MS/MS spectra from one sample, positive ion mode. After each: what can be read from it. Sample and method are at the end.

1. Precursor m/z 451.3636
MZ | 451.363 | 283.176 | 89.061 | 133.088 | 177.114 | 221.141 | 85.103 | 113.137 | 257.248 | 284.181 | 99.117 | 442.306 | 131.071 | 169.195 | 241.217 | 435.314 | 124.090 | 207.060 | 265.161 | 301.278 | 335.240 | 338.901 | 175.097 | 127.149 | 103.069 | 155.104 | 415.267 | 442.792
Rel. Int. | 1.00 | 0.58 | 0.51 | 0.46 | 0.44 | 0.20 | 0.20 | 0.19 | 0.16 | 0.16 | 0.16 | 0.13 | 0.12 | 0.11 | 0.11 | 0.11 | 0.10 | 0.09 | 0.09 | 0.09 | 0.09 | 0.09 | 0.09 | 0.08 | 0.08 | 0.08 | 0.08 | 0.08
annotation | C24H51O7+ precursor | C12H27O7+ | - | - | - | - | C6H13+ | - | C16H33O2+ | - | C7H15+ | - | C6H11O3+ | - | C15H29O2+ | - | - | - | - | C18H37O3+ | - | - | C8H15O4+ | C9H19+ | - | - | - | -
Annotation?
C24H51O7+; most likely C24H50O7 as [M+H]+. No structure assigned. RT = 388 s.
Candidates for C24H50O7 [M+H]+, with the chance of each: Hexaethylene glycol monododecyl ether, CCCCCCCCCCCCOCCOCCOCCOCCOCCOCCO (0.46) | not listed (0.54)

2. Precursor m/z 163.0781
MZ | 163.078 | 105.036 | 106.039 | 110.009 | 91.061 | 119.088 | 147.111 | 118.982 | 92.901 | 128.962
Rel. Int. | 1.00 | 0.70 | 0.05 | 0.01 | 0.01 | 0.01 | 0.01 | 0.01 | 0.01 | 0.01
annotation | C10H11O2+ precursor | C7H5O+ | - | - | - | - | - | - | - | -
Identity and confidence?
Composition C10H11O2+; not identified further. RT = 243 s.
Candidates, with the chance of each: Allyl benzoate, C=CCOC(=O)c1ccccc1 as [M+H]+ (0.21) | Benzoylacetone, CC(=O)CC(=O)c1ccccc1 as [M+H]+ (0.11) | 3-hydroxypropyl benzoate, O=C(OCCCO)c1ccccc1 as [M+H-H2O]+ (0.06) | not listed (0.62)

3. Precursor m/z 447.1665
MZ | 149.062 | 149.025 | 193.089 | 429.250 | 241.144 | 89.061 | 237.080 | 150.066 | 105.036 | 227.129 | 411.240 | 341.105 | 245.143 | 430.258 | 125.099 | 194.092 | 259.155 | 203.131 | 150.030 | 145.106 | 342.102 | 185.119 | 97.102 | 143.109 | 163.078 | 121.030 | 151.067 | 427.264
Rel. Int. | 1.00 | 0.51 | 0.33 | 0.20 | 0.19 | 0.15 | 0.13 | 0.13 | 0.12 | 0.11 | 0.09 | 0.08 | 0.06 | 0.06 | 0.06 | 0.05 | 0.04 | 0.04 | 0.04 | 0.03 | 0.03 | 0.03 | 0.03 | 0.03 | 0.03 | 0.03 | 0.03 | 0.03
annotation | C9H9O2+ | C8H5O3+ | C11H13O3+ | - | C13H21O4+ | C4H9O2+ | C12H13O5+ | - | C7H5O+ | C12H19O4+ | - | C19H17O6+ | C12H21O5+ | - | C8H13O+ | - | - | - | - | - | - | - | - | - | - | - | - | -
What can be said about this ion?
C23H27O9+; most likely C23H26O9 as [M+H]+. No structure assigned. RT = 275 s.
Candidates for C23H26O9 [M+H]+, with the chance of each: O=C(OCCOCCOC(=O)c1ccccc1C(=O)OCCOCCO)c1ccccc1 (in silico) (0.22) | not listed (0.78)

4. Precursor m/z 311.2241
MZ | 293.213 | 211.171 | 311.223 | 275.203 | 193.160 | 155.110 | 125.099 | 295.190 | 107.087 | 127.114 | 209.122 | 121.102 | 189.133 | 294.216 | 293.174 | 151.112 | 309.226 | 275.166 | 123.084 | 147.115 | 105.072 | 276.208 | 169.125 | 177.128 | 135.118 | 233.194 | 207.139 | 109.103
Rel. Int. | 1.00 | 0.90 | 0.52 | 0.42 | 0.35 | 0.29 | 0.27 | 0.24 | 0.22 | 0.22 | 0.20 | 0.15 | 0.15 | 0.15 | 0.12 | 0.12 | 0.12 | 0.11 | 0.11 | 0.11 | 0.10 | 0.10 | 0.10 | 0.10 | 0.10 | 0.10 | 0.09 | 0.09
annotation | C18H29O3+ | C13H23O2+ | C18H31O4+ precursor | C18H27O2+ | C13H21O+ | C9H15O2+ | - | - | C8H11+ | C8H15O+ | - | C9H13+ | - | - | - | C10H15O+ | - | - | - | - | C8H9+ | - | C10H17O2+ | C12H17O+ | C10H15+ | C16H25O+ | C13H19O2+ | C8H13+
What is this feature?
Composition C18H31O4+; not identified further. RT = 227 s

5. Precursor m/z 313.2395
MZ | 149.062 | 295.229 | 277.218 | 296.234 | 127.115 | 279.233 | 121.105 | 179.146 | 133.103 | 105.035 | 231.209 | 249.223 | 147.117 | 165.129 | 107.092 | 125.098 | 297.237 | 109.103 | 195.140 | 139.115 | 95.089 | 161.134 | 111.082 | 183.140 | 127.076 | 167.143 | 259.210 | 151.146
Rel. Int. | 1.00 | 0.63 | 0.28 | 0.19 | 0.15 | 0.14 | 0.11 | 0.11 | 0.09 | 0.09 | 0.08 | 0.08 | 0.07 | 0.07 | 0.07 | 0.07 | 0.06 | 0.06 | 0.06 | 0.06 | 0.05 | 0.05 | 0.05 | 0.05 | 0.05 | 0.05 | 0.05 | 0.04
annotation | C9H9O2+ | C18H31O3+ | C18H29O2+ | - | C8H15O+ | - | - | C12H19O+ | C10H13+ | C7H5O+ | - | C17H29O+ | C11H15+ | C11H17O+ | - | C8H13O+ | - | C8H13+ | C12H19O2+ | C9H15O+ | - | C12H17+ | C7H11O+ | C11H19O2+ | C7H11O2+ | C11H19O+ | C18H27O+ | -
Annotation?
C18H33O4+; most likely C18H32O4 as [M+H]+. No structure assigned. RT = 318 s

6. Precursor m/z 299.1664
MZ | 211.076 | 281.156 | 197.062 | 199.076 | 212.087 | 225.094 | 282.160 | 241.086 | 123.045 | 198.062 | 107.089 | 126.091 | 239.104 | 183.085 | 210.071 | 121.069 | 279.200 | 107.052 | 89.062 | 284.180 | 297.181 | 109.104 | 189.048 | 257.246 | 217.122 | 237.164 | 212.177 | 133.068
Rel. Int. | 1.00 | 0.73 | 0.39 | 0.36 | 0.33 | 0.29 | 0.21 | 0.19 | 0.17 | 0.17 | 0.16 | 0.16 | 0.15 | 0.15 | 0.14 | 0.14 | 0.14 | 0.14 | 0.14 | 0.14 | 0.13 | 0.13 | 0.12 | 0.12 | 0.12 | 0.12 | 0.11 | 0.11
annotation | C14H11O2+ | C19H21O2+ | C13H9O2+ | C13H11O2+ | - | C15H13O2+ | - | C15H13O3+ | C7H7O2+ | - | - | - | - | - | - | - | - | - | - | - | - | C8H13+ | - | - | C14H17O2+ | C18H21+ | - | -
What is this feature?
Composition C19H23O3+; not identified further. RT = 219 s.
Candidates for C19H22O3 [M+H]+, with the chance of each: Acerogenin B, Oc1ccc2cc1Oc1ccc(cc1)CCCCC(O)CC2 (0.09) | acerogenin A, Oc1ccc2cc1Oc1ccc(cc1)CCC(O)CCCC2 (0.06) | Deoxyneocryptotanshinone, CC(C)C1=C(O)c2ccc3c(c2C(=O)C1=O)CCCC3(C)C (0.06) | not listed (0.79)

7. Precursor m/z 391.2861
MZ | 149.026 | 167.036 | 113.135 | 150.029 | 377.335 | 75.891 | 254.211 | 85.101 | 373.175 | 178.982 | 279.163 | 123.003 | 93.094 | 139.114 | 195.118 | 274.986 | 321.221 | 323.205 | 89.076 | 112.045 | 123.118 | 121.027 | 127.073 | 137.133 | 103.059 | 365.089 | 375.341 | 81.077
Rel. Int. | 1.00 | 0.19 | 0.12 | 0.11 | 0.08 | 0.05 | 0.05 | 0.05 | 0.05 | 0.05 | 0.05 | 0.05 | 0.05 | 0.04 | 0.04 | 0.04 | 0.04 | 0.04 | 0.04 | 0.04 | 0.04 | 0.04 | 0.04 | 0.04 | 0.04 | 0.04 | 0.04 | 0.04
annotation | C8H5O3+ | C8H7O4+ | C8H17+ | - | - | - | - | C6H13+ | - | - | C16H23O4+ | - | - | C9H15O+ | C15H15+ | - | C23H29O+ | - | - | - | C9H15+ | - | - | - | - | - | - | -
Which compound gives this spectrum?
C24H39O4+; most likely C24H38O4 as [M+H]+. No structure assigned. Class: Benzene and substituted derivatives. RT = 506 s

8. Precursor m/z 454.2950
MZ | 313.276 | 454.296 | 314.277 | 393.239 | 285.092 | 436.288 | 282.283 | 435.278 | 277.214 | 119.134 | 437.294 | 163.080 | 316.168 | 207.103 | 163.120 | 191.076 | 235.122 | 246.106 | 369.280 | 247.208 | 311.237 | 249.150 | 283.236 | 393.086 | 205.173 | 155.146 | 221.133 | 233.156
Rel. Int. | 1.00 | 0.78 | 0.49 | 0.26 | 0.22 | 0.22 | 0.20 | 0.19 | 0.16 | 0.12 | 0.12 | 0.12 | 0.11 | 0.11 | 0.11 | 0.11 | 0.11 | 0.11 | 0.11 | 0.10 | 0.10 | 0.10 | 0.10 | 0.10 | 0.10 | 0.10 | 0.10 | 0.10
annotation | C19H37O3+ | C21H45NO7P+ precursor | - | - | - | C21H43NO6P+ | C18H36NO+ | - | - | - | - | - | - | C12H15O3+ | - | - | - | - | C18H42O5P+ | C17H27O+ | C15H36O4P+ | C15H21O3+ | - | - | - | C10H19O+ | - | C15H21O2+
Annotation?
LPE 16:0, C21H44NO7P, [M+H]+; lysophosphatidylethanolamine by its class-specific fragments. Branching and the place of the chain on the backbone are not determined. RT = 355 s

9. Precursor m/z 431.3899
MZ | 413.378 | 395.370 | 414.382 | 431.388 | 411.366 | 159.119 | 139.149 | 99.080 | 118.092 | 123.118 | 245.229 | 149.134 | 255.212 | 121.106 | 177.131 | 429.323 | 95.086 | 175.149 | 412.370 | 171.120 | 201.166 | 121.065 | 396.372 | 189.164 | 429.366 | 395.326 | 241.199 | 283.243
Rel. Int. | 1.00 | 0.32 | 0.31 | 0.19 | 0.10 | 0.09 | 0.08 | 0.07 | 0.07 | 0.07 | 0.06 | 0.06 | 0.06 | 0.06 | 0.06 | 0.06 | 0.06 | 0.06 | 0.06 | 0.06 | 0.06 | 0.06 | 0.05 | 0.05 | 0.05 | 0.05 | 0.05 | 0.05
annotation | C29H49O+ | C29H47+ | - | C29H51O2+ precursor | - | C12H15+ | C10H19+ | C6H11O+ | - | C9H15+ | C18H29+ | C11H17+ | - | - | C12H17O+ | - | C7H11+ | C13H19+ | - | C13H15+ | C15H21+ | C8H9O+ | - | C14H21+ | - | - | - | -
Annotation?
C29H51O2+; most likely C29H50O2 as [M+H]+. No structure assigned. RT = 479 s.
Candidates for C29H50O2 [M+H]+, with the chance of each: Ikshusterol, CCC(CCC(C)C1CCC2C3C(O)C=C4CC(O)CCC4(C)C3CCC12C)C(C)C (0.19) | Stigmast-4-ene-3,6-diol, CCC(CCC(C)C1CCC2C3CC(O)C4=CC(O)CCC4(C)C3CCC12C)C(C)C (0.12) | CCC(CCC(C)C1CCC2C3CCC4CC(O)CCC4(C)C34OC4CC12C)C(C)C (0.06) | not listed (0.63)

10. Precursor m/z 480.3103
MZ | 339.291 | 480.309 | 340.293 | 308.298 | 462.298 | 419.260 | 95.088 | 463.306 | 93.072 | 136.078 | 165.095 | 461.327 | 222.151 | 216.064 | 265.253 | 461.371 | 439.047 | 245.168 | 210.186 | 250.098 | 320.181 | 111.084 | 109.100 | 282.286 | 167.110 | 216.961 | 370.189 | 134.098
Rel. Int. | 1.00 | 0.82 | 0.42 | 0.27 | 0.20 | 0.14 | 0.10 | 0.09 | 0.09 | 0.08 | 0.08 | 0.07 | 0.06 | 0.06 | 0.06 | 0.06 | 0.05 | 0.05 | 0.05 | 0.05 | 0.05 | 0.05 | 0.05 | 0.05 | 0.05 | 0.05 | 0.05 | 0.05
annotation | C21H39O3+ | C23H47NO7P+ precursor | - | C20H38NO+ | C23H45NO6P+ | C21H40O6P+ | C7H11+ | - | C7H9+ | C8H10NO+ | - | - | C13H20NO2+ | C5H15NO6P+ | C18H33O+ | - | - | - | C13H24NO+ | - | - | - | - | - | - | - | - | C9H12N+
Annotation?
Lipid: LPE 18:1 (C23H46NO7P, [M+H]+). The chain is known only by its carbons and double bonds. RT = 362 s

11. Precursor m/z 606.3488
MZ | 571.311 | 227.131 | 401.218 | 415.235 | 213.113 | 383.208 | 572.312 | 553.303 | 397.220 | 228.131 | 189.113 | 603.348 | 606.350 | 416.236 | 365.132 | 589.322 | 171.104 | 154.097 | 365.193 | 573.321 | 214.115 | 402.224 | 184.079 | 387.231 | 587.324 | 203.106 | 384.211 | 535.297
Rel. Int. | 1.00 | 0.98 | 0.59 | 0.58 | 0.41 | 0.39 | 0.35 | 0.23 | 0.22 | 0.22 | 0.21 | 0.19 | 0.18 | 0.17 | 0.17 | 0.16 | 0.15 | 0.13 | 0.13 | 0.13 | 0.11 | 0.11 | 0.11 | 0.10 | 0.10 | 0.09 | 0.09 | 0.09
annotation | C29H47O11+ | C12H19O4+ | C20H33O8+ | C21H35O8+ | C11H17O4+ | C20H31O7+ | - | C29H45O10+ | - | - | C9H17O4+ | - | C29H52NO12+ precursor | - | - | C29H49O12+ | C9H15O3+ | - | - | - | - | - | C12H10NO+ | - | - | - | - | C29H43O9+
Identity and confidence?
Composition C29H52NO12+; not identified further. RT = 305 s

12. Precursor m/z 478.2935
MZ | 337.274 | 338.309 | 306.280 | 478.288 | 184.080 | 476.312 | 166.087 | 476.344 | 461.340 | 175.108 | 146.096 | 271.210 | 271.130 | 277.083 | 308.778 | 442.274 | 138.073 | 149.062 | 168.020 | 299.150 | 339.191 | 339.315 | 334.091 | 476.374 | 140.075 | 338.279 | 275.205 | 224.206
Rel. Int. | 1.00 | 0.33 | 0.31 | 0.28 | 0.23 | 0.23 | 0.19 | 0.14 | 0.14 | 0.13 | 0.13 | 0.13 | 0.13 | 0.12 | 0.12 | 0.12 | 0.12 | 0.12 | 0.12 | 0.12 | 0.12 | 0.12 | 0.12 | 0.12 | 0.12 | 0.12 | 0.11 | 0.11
annotation | C21H37O3+ | C21H40NO2+ | C20H36NO+ | - | - | - | C9H12NO2+ | - | - | - | - | - | - | C11H18O6P+ | - | C23H41NO5P+ | - | C9H9O2+ | - | - | - | - | - | - | - | - | - | -
Best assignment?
Fragments are those of a lysophosphatidylethanolamine. Mass fits LPE 18:2, C23H44NO7P, as [M+H]+. Double-bond position and branching are not determined. RT = 337 s

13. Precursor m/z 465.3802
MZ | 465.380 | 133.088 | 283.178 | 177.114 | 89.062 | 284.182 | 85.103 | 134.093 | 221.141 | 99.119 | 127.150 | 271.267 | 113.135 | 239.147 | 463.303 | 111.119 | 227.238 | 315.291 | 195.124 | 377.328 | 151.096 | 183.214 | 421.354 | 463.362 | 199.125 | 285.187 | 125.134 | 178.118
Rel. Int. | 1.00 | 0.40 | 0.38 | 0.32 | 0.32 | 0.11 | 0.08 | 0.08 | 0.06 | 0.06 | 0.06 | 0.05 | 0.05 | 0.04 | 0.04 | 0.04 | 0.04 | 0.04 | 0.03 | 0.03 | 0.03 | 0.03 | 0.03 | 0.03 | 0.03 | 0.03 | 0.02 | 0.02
annotation | C25H53O7+ precursor | - | C12H27O7+ | - | - | - | C6H13+ | - | - | C7H15+ | C9H19+ | C17H35O2+ | C8H17+ | - | - | C8H15+ | C15H31O+ | C19H39O3+ | C8H19O5+ | C21H45O5+ | - | C13H27+ | C23H49O6+ | - | - | - | C9H17+ | -
Identity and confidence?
C25H53O7+; most likely C25H52O7 as [M+H]+. No structure assigned. RT = 397 s.
Candidates for C25H52O7 [M+H]+, with the chance of each: CCCCCCCCCCCCCOCCOCCOCCOCCOCCOCCO (0.34) | CC(C)CCCCCCCCCCOCCOCCOCCOCCOCCOCCO (0.13) | not listed (0.53)

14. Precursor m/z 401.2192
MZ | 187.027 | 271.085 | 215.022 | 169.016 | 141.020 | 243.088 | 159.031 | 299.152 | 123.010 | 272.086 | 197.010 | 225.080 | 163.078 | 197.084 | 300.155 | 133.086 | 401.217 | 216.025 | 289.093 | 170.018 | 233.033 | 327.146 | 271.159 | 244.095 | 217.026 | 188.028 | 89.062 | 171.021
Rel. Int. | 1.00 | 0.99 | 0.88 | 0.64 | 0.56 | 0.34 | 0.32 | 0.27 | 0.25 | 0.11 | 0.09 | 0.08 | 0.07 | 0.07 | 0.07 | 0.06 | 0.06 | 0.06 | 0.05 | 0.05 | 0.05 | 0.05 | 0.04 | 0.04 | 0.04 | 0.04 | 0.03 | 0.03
annotation | C7H7O6+ | C12H15O7+ | C8H7O7+ | C7H5O5+ | C6H5O4+ | C11H15O6+ | C6H7O5+ | C15H23O6+ | - | - | C8H5O6+ | C11H13O5+ | C10H11O2+ | C10H13O4+ | - | C6H13O3+ | C20H33O8+ precursor | - | C12H17O8+ | - | C8H9O8+ | C16H23O7+ | C14H23O5+ | - | - | - | - | -
Annotation?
C20H33O8+; most likely C20H32O8 as [M+H]+. No structure assigned. RT = 377 s

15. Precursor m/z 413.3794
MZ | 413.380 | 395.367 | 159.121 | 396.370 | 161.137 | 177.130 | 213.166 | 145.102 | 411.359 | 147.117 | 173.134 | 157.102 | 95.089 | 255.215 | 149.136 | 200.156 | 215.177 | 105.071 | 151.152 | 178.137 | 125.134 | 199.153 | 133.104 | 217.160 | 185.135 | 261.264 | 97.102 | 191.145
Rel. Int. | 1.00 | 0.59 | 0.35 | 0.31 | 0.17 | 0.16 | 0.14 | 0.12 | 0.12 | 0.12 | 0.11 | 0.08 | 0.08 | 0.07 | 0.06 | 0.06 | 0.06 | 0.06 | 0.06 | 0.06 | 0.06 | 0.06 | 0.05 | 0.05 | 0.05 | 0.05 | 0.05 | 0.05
annotation | C29H49O+ precursor | C29H47+ | - | - | - | C12H17O+ | C16H21+ | C11H13+ | - | C11H15+ | C13H17+ | C12H13+ | - | C19H27+ | - | - | - | C8H9+ | - | - | C9H17+ | - | C10H13+ | C15H21O+ | C14H17+ | - | C7H13+ | C13H19O+
Identity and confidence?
Composition C29H49O+; not identified further. RT = 511 s

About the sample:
Organism or sample type: Homo sapiens
Acquired on: maXis
Study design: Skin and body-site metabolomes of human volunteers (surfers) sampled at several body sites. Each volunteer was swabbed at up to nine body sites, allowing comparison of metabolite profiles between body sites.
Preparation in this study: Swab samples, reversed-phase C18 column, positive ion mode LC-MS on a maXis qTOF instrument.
Sample metadata: material: swab, mouth; method: C18 column, positive mode, maXis
Dataset: Surferbiome Morocco
